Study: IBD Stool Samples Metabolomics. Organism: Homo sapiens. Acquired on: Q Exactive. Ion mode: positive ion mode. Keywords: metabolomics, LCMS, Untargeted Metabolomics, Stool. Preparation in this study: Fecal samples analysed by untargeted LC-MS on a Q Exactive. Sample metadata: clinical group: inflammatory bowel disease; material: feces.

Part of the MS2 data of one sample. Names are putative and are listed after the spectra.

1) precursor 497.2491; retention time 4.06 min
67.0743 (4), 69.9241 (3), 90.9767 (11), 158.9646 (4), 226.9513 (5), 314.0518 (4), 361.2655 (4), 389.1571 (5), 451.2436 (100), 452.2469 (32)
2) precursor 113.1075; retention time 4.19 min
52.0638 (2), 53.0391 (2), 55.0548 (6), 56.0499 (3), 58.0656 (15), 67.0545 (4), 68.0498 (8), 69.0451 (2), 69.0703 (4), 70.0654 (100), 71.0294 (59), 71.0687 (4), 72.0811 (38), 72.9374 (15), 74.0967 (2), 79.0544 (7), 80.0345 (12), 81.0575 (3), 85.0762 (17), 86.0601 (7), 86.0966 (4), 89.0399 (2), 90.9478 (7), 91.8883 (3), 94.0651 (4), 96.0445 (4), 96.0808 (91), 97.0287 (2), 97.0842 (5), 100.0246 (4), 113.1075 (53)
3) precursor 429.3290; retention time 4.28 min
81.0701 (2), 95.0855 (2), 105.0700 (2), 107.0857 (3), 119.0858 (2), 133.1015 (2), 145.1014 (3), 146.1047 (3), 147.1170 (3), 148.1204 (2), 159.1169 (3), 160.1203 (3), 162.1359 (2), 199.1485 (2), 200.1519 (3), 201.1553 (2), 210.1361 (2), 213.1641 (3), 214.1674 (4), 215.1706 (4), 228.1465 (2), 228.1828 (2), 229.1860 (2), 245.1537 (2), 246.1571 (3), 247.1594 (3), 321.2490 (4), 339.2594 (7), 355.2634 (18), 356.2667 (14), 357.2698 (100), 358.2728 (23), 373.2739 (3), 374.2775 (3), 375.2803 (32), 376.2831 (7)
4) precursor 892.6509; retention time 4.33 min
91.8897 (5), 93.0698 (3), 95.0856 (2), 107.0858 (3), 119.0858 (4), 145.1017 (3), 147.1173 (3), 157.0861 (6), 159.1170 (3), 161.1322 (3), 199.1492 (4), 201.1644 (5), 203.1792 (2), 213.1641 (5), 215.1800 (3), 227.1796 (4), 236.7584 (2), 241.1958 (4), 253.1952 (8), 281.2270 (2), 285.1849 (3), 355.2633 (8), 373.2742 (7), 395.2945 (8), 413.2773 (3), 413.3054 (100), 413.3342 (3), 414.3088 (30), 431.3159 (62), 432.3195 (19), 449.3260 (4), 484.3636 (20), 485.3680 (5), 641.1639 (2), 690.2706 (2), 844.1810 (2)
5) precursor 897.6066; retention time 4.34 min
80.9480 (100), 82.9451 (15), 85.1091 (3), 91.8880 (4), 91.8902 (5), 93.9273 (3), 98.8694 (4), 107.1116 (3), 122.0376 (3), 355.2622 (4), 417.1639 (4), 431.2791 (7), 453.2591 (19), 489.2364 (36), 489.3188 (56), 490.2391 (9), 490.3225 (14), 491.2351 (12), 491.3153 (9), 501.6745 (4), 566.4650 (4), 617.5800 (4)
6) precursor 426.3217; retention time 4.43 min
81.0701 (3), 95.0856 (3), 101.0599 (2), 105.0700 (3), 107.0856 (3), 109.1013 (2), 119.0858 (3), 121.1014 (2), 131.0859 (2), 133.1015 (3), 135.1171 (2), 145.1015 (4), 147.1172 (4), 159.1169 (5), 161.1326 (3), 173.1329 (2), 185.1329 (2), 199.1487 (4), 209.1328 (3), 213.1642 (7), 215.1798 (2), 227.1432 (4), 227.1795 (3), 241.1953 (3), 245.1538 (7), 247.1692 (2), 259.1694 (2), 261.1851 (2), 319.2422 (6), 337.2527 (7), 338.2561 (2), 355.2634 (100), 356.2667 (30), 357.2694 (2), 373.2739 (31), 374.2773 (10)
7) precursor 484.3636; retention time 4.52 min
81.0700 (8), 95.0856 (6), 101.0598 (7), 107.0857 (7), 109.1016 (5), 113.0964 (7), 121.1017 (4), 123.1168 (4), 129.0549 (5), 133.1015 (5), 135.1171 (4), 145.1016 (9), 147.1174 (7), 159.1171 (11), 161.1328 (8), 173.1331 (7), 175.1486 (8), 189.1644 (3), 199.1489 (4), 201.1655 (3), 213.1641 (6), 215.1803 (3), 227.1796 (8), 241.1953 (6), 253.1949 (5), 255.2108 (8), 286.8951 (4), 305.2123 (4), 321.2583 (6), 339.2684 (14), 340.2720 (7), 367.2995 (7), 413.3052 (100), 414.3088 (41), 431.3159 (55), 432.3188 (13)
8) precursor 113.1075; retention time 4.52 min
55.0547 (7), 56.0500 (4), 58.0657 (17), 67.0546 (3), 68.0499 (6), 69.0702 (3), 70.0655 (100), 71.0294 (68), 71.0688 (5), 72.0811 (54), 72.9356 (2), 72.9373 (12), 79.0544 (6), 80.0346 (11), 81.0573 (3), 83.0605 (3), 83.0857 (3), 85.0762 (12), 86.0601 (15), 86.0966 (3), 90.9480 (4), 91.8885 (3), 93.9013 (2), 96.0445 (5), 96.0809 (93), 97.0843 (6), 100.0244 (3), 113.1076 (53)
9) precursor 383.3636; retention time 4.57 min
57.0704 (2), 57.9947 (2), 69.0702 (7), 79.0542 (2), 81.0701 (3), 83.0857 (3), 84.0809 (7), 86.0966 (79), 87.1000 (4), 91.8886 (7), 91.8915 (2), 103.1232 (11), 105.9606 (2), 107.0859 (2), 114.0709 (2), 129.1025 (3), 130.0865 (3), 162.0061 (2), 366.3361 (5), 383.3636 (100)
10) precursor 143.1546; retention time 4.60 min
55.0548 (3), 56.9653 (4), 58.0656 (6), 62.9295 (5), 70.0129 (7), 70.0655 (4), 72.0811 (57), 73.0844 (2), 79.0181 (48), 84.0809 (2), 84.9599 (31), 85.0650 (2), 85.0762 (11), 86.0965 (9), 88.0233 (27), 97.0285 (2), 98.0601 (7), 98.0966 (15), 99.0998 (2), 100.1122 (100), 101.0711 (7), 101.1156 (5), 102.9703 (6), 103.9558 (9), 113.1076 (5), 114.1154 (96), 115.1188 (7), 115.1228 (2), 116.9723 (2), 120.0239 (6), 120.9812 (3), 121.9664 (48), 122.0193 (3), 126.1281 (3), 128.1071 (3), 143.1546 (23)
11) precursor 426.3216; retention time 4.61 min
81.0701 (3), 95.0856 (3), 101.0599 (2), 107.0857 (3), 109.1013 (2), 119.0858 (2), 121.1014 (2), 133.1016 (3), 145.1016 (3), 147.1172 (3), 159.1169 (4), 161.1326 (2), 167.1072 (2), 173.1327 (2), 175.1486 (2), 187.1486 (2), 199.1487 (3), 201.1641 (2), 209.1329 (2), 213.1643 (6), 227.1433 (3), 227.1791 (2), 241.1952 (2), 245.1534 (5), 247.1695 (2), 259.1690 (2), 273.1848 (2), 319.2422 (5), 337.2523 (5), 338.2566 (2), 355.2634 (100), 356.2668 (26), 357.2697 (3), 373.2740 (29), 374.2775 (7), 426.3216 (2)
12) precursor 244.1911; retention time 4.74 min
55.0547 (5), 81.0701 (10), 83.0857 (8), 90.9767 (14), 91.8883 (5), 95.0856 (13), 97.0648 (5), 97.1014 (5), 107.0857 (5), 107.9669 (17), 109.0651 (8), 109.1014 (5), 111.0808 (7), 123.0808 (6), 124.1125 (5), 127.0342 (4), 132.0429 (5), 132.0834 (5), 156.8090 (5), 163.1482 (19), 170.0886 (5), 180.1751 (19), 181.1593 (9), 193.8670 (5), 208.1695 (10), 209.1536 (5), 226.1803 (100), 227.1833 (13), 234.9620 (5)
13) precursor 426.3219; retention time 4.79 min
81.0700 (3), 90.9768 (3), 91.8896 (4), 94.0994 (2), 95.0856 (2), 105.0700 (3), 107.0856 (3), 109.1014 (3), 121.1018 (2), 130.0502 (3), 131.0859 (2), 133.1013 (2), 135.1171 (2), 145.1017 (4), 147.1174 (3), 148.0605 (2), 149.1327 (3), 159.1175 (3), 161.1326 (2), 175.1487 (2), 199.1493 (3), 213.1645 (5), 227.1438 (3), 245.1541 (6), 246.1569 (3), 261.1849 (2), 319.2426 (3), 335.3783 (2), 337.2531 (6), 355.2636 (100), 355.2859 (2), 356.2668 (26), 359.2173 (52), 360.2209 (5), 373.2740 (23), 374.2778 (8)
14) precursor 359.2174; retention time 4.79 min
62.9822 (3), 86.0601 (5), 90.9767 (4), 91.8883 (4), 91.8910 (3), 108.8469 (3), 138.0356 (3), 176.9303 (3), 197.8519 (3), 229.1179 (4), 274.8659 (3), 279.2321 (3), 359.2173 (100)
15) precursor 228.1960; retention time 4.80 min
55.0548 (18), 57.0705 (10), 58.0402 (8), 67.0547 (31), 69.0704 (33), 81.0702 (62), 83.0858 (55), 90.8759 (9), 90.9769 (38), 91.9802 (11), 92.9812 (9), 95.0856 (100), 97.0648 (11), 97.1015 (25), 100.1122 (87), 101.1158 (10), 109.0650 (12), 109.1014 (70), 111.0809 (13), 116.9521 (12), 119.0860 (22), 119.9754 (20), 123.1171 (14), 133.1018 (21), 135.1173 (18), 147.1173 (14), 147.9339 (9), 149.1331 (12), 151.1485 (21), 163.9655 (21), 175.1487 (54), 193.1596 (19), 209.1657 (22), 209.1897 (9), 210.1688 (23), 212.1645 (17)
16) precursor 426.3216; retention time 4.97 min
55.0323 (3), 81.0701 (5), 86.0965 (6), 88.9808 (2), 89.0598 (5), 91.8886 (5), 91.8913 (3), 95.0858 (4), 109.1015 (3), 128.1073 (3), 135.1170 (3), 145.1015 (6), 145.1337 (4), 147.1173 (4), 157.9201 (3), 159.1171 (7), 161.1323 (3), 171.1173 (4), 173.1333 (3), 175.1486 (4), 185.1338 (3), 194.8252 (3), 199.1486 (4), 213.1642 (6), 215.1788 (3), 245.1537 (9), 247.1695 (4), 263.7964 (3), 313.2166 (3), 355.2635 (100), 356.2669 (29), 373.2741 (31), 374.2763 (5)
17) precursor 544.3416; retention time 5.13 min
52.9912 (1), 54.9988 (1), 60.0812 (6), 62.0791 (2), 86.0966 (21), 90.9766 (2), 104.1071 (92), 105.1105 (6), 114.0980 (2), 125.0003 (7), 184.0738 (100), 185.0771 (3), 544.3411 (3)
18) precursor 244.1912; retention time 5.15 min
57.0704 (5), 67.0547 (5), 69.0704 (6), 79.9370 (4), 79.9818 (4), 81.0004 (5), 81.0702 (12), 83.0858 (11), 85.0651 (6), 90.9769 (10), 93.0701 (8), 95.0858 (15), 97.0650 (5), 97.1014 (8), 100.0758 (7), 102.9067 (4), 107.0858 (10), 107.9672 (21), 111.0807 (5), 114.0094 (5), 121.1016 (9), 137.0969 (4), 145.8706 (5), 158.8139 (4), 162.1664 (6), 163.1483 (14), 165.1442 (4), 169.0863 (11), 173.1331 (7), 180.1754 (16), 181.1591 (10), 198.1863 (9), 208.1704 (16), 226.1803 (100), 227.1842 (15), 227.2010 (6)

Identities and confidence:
1 (497.2491): Unknown.
2 (113.1075): Composition C6H13N2+; not identified further.
Fragment ions: 113.1075: C6H13N2+ (precursor) | 96.0808: C6H10N+ (loss of NH3) | 86.0966: C5H12N+ (loss of HCN) | 85.0762: C4H9N2+ (loss of C2H4) | 72.0811: C4H10N+ (loss of C2H3N) | 70.0654: C4H8N+ (loss of C2H5N) | 68.0498: C4H6N+ (loss of C2H7N) | 58.0656: C3H8N+ (loss of C3H5N) | 55.0548: C4H7+ (loss of C2H6N2)
3 (429.3290): Not annotated.
4 (892.6509): Not annotated.
5 (897.6066): No annotation.
6 (426.3217): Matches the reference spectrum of cholic acid. Formula C24H40O5, ion [M+NH4]+, structure CC(CCC(=O)O)C1CCC2C3C(O)CC4CC(O)CCC4(C)C3CC(O)C12C. Compound class: Lipids and lipid-like molecules / Steroids and steroid derivatives.
Fragment ions: 373.2739: C24H37O3+ (loss of 2 H2O + NH3) | 355.2634: C24H35O2+ (loss of H9NO3) | 337.2527: C24H33O+ (loss of H11NO4) | 227.1795: C17H23+ (loss of C7H21NO5) | 227.1432: C16H19O+ (loss of C8H25NO4) | 213.1642: C16H21+ | 209.1328: C16H17+ | 199.1487: C15H19+ | 185.1329: C14H17+ | 173.1329: C13H17+ | 161.1326: C12H17+ | 159.1169: C12H15+ | 147.1172: C11H15+ | 145.1015: C11H13+ | 135.1171: C10H15+ | 133.1015: C10H13+ | 131.0859: C10H11+ | 121.1014: C9H13+ | 119.0858: C9H11+ | 107.0856: C8H11+ | 105.0700: C8H9+ | 101.0599: C5H9O2+ | 95.0856: C7H11+ | 81.0701: C6H9+
7 (484.3636): Likely formula C27H46O6 ([M+NH4]+, ion C27H50NO6+). Class: Steroids and steroid derivatives.
Fragment ions: 431.3159: C27H43O4+ (loss of 2 H2O + NH3) | 413.3052: C27H41O3+ (loss of H9NO3) | 367.2995: C26H39O+ (loss of CH11NO5) | 339.2684: C24H35O+ (loss of C3H15NO5) | 321.2583: C24H33+ (loss of C3H17NO6) | 255.2108: C19H27+ | 253.1949: C19H25+ | 241.1953: C18H25+ | 227.1796: C17H23+ | 213.1641: C16H21+ | 175.1486: C13H19+ | 173.1331: C13H17+ | 161.1328: C12H17+ | 159.1171: C12H15+ | 147.1174: C11H15+ | 145.1016: C11H13+ | 133.1015: C10H13+ | 129.0549: C6H9O3+ | 113.0964: C7H13O+ | 109.1016: C8H13+ | 107.0857: C8H11+ | 101.0598: C5H9O2+ | 95.0856: C7H11+ | 81.0700: C6H9+
Possible structures for C27H46O6 [M+NH4]+ (probability): CC(CCC(O)C(C)C(=O)O)C1CCC2C3C(O)CC4CC(O)CCC4(C)C3CC(O)C12C: 13% | CC(CCCC(C)(O)C(=O)O)C1CCC2C3C(O)CC4CC(O)CCC4(C)C3CC(O)C12C: 11% | CC(CCC(O)C(C)C(=O)O)C1C(O)CC2C3C(O)CC4CC(O)CCC4(C)C3CCC21C: 3% | not listed: 73%
8 (113.1075): Composition C6H13N2+; not identified further.
Fragment ions: 113.1076: C6H13N2+ (precursor) | 96.0809: C6H10N+ (loss of NH3) | 85.0762: C4H9N2+ (loss of C2H4) | 72.0811: C4H10N+ (loss of C2H3N) | 70.0655: C4H8N+ (loss of C2H5N) | 68.0499: C4H6N+ (loss of C2H7N) | 58.0657: C3H8N+ (loss of C3H5N) | 55.0547: C4H7+ (loss of C2H6N2)
9 (383.3636): Likely formula C23H46N2O2 ([M+H]+, ion C23H47N2O2+).
Fragment ions: 383.3636: C23H47N2O2+ (precursor) | 130.0865: C6H12NO2+ | 129.1025: C6H13N2O+ | 103.1232: C5H15N2+ | 86.0966: C5H12N+ | 84.0809: C5H10N+ | 69.0702: C5H9+
10 (143.1546): Composition C8H19N2+; not identified further.
Fragment ions: 143.1546: C8H19N2+ (precursor) | 113.1076: C6H13N2+ (loss of C2H6) | 100.1122: C6H14N+ (loss of C2H5N) | 98.0966: C6H12N+ (loss of C2H7N) | 86.0965: C5H12N+ (loss of C3H7N) | 85.0762: C4H9N2+ (loss of C4H10) | 72.0811: C4H10N+ (loss of C4H9N) | 58.0656: C3H8N+ (loss of C5H11N)
11 (426.3216): [M+NH4]+ of cholic acid (C24H40O5); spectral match. CC(CCC(=O)O)C1CCC2C3C(O)CC4CC(O)CCC4(C)C3CC(O)C12C. Belongs to Lipids and lipid-like molecules / Steroids and steroid derivatives.
Fragment ions: 426.3216: C24H44NO5+ (precursor) | 373.2740: C24H37O3+ (loss of 2 H2O + NH3) | 355.2634: C24H35O2+ (loss of H9NO3) | 337.2523: C24H33O+ (loss of H11NO4) | 227.1791: C17H23+ (loss of C7H21NO5) | 227.1433: C16H19O+ (loss of C8H25NO4) | 213.1643: C16H21+ | 209.1329: C16H17+ | 199.1487: C15H19+ | 173.1327: C13H17+ | 161.1326: C12H17+ | 159.1169: C12H15+ | 147.1172: C11H15+ | 145.1016: C11H13+ | 133.1016: C10H13+ | 121.1014: C9H13+ | 119.0858: C9H11+ | 107.0857: C8H11+ | 101.0599: C5H9O2+ | 95.0856: C7H11+ | 81.0701: C6H9+
12 (244.1911): Likely formula C13H25NO3 ([M+H]+, ion C13H26NO3+). Class: Fatty Acyls.
Fragment ions: 226.1803: C13H24NO2+ (loss of H2O) | 209.1536: C13H21O2+ (loss of H2O + NH3) | 208.1695: C13H22NO+ (loss of 2 H2O) | 181.1593: C12H21O+ (loss of CH5NO2) | 180.1751: C12H22N+ (loss of CH2O2 + H2O) | 163.1482: C12H19+ (loss of CH7NO3) | 124.1125: C8H14N+ (loss of C5H12O3) | 123.0808: C8H11O+ (loss of C5H15NO2) | 111.0808: C7H11O+ (loss of C6H15NO2) | 109.1014: C8H13+ (loss of C5H13NO3) | 109.0651: C7H9O+ (loss of C6H17NO2) | 107.0857: C8H11+ (loss of C5H15NO3) | 97.1014: C7H13+ (loss of C6H13NO3) | 97.0648: C6H9O+ (loss of C7H17NO2) | 95.0856: C7H11+ (loss of C6H15NO3) | 83.0857: C6H11+ (loss of C7H15NO3) | 81.0701: C6H9+ (loss of C7H17NO3) | 55.0547: C4H7+ (loss of C9H19NO3)
Possible structures for C13H25NO3 [M+H]+ (probability): 13-amino-13-oxotridecanoic acid, NC(=O)CCCCCCCCCCCC(=O)O (in silico): 13% | N-Undecanoylglycine, CCCCCCCCCCC(=O)NCC(=O)O: 5% | not listed: 82%
13 (426.3219): [M+NH4]+ of C24H40O5: cholic acid, CC(CCC(=O)O)C1CCC2C3C(O)CC4CC(O)CCC4(C)C3CC(O)C12C, or an isomer much like it. Class: Steroids and steroid derivatives.
Fragment ions: 373.2740: C24H37O3+ (loss of 2 H2O + NH3) | 355.2636: C24H35O2+ (loss of H9NO3) | 337.2531: C24H33O+ (loss of H11NO4) | 213.1645: C16H21+ | 145.1017: C11H13+
Possible structures for C24H40O5 [M+NH4]+ (probability): cholic acid, CC(CCC(=O)O)C1CCC2C3C(O)CC4CC(O)CCC4(C)C3CC(O)C12C: 43% | Muricholic acid, CC(CCC(=O)O)C1CCC2C3C(O)C(O)C4CC(O)CCC4(C)C3CCC12C: 10% | CC(CCC(=O)O)C1C(O)CC2C3C(O)CC4CCCCC4(C)C3CC(O)C21C: 7% | CC(CCC(=O)O)C1CC(O)C2C3CCC4CC(O)CCC4(C)C3C(O)CC12C: 5% | 1,3,12-Trihydroxycholan-24-oic acid, CC(CCC(=O)O)C1CCC2C3CCC4CC(O)CC(O)C4(C)C3CC(O)C12C: 4% | not listed: 31%
14 (359.2174): Unassigned.
15 (228.1960): Composition C13H26NO2+; not identified further.
Fragment ions: 212.1645: C12H22NO2+ (loss of CH4) | 193.1596: C13H21O+ (loss of H2O + NH3) | 175.1487: C13H19+ (loss of 2 H2O + NH3) | 151.1485: C11H19+ (loss of C2H7NO2) | 149.1331: C11H17+ (loss of C2H9NO2) | 147.1173: C11H15+ (loss of C2H11NO2) | 135.1173: C10H15+ (loss of C3H11NO2) | 133.1018: C10H13+ (loss of C3H13NO2) | 123.1171: C9H15+ (loss of C4H11NO2) | 119.0860: C9H11+ (loss of C4H15NO2) | 111.0809: C7H11O+ (loss of C6H15NO) | 109.1014: C8H13+ (loss of C5H13NO2) | 109.0650: C7H9O+ (loss of C6H17NO) | 97.1015: C7H13+ (loss of C6H13NO2) | 97.0648: C6H9O+ (loss of C7H17NO) | 95.0856: C7H11+ (loss of C6H15NO2) | 83.0858: C6H11+ (loss of C7H15NO2) | 81.0702: C6H9+ (loss of C7H17NO2) | 69.0704: C5H9+ (loss of C8H17NO2) | 67.0547: C5H7+ (loss of C8H19NO2) | 57.0705: C4H9+ (loss of C9H17NO2) | 55.0548: C4H7+ (loss of C9H19NO2)
16 (426.3216): Composition C24H44NO5+; not identified further. Class: Steroids and steroid derivatives.
Fragment ions: 373.2741: C24H37O3+ (loss of 2 H2O + NH3) | 355.2635: C24H35O2+ (loss of H9NO3) | 213.1642: C16H21+ | 171.1173: C13H15+ | 159.1171: C12H15+ | 147.1173: C11H15+ | 145.1015: C11H13+ | 81.0701: C6H9+
17 (544.3416): Lipid: LPC 20:4 (C28H50NO7P, [M+H]+).
Fragment ions: 544.3411: C28H51NO7P+ (precursor) | 184.0738: C5H15NO4P+ | 125.0003: C2H6O4P+ | 104.1071: C5H14NO+ | 86.0966: C5H12N+ | 60.0812: C3H10N+
18 (244.1912): Likely formula C13H25NO3 ([M+H]+, ion C13H26NO3+). Class: Fatty Acyls.
Fragment ions: 226.1803: C13H24NO2+ (loss of H2O) | 208.1704: C13H22NO+ (loss of 2 H2O) | 198.1863: C12H24NO+ (loss of CH2O2) | 181.1591: C12H21O+ (loss of CH5NO2) | 180.1754: C12H22N+ (loss of CH2O2 + H2O) | 173.1331: C13H17+ (loss of H9NO3) | 163.1483: C12H19+ (loss of CH7NO3) | 121.1016: C9H13+ (loss of C4H13NO3) | 111.0807: C7H11O+ (loss of C6H15NO2) | 107.0858: C8H11+ (loss of C5H15NO3) | 100.0758: C5H10NO+ (loss of C8H16O2) | 97.1014: C7H13+ (loss of C6H13NO3) | 97.0650: C6H9O+ (loss of C7H17NO2) | 95.0858: C7H11+ (loss of C6H15NO3) | 93.0701: C7H9+ (loss of C6H17NO3) | 85.0651: C5H9O+ (loss of C8H17NO2) | 83.0858: C6H11+ (loss of C7H15NO3) | 81.0702: C6H9+ (loss of C7H17NO3) | 69.0704: C5H9+ (loss of C8H17NO3) | 67.0547: C5H7+ (loss of C8H19NO3) | 57.0704: C4H9+ (loss of C9H17NO3)
Possible structures for C13H25NO3 [M+H]+ (probability): 13-amino-13-oxotridecanoic acid, NC(=O)CCCCCCCCCCCC(=O)O (in silico): 13% | N-Undecanoylglycine, CCCCCCCCCCC(=O)NCC(=O)O: 5% | not listed: 82%
